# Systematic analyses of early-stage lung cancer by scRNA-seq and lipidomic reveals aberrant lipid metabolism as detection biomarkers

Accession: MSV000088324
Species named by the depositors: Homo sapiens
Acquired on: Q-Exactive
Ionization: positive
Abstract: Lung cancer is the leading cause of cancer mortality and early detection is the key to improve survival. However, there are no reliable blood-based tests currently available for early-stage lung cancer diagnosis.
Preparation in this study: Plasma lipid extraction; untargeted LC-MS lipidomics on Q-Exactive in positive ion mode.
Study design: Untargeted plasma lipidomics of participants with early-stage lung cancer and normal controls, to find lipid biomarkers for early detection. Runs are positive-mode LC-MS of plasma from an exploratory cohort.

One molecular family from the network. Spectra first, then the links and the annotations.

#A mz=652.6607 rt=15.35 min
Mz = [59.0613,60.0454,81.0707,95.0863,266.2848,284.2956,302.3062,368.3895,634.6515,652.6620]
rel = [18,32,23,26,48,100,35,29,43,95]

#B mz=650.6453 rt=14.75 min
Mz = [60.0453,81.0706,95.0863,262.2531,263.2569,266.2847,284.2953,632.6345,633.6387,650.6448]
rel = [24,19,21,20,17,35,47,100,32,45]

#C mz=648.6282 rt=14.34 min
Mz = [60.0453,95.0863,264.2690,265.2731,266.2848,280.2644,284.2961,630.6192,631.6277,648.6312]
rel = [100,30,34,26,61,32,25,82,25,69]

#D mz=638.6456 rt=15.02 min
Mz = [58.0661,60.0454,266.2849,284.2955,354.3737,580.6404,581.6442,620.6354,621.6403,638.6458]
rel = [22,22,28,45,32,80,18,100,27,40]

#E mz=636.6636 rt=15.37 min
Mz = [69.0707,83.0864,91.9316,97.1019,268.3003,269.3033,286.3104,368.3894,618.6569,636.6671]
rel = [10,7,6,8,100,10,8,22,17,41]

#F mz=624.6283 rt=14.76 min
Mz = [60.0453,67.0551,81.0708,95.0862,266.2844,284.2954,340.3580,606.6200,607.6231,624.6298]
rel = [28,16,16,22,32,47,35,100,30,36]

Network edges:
D = F +CH2 (14.0173)
B = D +C (11.9997)
A = F +C2H4 (28.0324)
C = F +C2 (23.9999)
A = E +O (15.9971)

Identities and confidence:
D: Likely formula C41H83NO3 ([M+H]+, ion C41H84NO3+). Class: Sphingolipids.
F: Fragments: 606.6200 C40H80NO2+, 340.3580 C22H46NO+, 284.2954 C18H38NO+, 266.2844 C18H36N+, 95.0862 C7H11+. Level 3: C40H81NO3 | [M+H]+ | Cer 40:0;O2 or isomer.
B: The ion is C42H84NO3+. Class: Sphingolipids.
A: [M+H]+ of C42H85NO3. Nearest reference: Cer 42:0;O2; the fit is partial. (ceramide)
C: ceramide; Cer 18:1;O2/24:1; C42H81NO3; [M+H]+.
E: The ion is C42H86NO2+.
